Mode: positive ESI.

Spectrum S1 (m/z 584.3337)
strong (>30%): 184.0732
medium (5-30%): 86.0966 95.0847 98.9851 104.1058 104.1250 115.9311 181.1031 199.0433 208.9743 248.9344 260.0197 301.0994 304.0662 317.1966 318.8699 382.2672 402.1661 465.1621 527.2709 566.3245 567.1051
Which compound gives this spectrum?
Ion formula C30H51NO8P+; adduct and structure open. Class: Glycerophospholipids. Confidence 0.96. Eluted at 6.1 min.
Peaks:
m/z 566.3245 C30H49NO7P+ loss of H2O
m/z 402.1661 C18H29NO7P+ loss of C12H22O
m/z 98.9851 H4O4P+
m/z 95.0847 C7H11+
m/z 86.0966 C5H12N+

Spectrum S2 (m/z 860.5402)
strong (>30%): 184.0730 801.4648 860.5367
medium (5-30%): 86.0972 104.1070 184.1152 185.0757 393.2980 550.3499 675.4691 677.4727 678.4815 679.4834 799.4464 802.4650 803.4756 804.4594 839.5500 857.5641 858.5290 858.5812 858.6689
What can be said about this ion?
Ion formula C46H80NNaO10P+; adduct and structure open. Another ion of the same compound would help confirm this. Confidence 0.93. Eluted at 9.0 min.
Peaks:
m/z 860.5367 C46H80NNaO10P+ precursor
m/z 802.4650 C42H70NNaO10P+ loss of C4H10
m/z 801.4648 C43H71NaO10P+ loss of C3H9N
m/z 104.1070 C5H14NO+
m/z 86.0972 C5H12N+

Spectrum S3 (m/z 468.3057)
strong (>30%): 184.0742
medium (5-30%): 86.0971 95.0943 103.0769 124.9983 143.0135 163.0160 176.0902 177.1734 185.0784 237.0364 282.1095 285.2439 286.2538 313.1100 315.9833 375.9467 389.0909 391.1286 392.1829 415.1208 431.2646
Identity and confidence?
lysophosphatidylcholine; LPC 14:0; C22H46NO7P; [M+H]+. Eluted at 6.2 min.
Peaks:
m/z 286.2538 C20H32N+ loss of C2H15O7P
m/z 285.2439 C17H33O3+ loss of C5H14NO4P
m/z 282.1095 C10H21NO6P+ loss of C12H26O
m/z 163.0160 C5H8O4P+
m/z 86.0971 C5H12N+

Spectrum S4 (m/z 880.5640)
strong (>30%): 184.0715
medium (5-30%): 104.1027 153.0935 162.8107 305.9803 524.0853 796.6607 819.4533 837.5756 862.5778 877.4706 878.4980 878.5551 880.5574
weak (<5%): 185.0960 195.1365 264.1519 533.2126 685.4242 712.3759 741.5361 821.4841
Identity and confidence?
Ion formula C46H84NNaO11P+; adduct and structure open. Another ion of the same compound would help confirm this. Confidence 0.94. Eluted at 9.5 min.
Peaks:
m/z 712.3759 C34H60NNaO11P+ loss of C12H24
m/z 195.1365 C10H20NaO2+
m/z 185.0960 C13H13O+

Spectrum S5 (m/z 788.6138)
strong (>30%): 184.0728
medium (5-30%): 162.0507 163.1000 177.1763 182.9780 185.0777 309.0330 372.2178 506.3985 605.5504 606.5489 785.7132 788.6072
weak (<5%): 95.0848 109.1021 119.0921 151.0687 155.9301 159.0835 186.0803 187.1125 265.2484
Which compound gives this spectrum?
Lipid: PC 36:1 (C44H86NO8P, [M+H]+). Eluted at 8.5 min.
Peaks:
m/z 605.5504 C39H73O4+ loss of C5H14NO4P
m/z 506.3985 C27H57NO5P+
m/z 372.2178 C22H30NO4+
m/z 187.1125 C13H15O+
m/z 109.1021 C8H13+
m/z 95.0848 C7H11+

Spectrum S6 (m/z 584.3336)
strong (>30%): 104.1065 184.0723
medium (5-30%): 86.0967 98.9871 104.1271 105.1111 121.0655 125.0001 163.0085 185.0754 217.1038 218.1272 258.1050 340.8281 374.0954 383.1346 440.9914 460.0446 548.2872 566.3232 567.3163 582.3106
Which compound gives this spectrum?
Ion formula C30H51NO8P+; adduct and structure open. Class: Glycerophospholipids. Confidence 0.97. Eluted at 5.8 min.
Peaks:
m/z 566.3232 C30H49NO7P+ loss of H2O
m/z 125.0001 C2H6O4P+
m/z 121.0655 C8H9O+
m/z 104.1065 C5H14NO+
m/z 86.0967 C5H12N+

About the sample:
Organism: Mus musculus
Instrument: maXis
Preparation in this study: Tissue and swab extracts in ethanol-water (9:1) or methanol-water (1:1) with sulfa drug internal standards; reverse phase C18 LC-MS, ESI positive, maXis impact HD QTOF.
Study design: Metabolomes of organs from germ-free and specific pathogen free female mice were profiled to see how the microbiota shapes the chemistry of many body sites. Tissues were extracted with ethanol-water or methanol-water, with blanks and pooled mixes included.
Health: healthy
Extract: ethanol-water (9:1)
Genotype: germ free
Sex: female
Method: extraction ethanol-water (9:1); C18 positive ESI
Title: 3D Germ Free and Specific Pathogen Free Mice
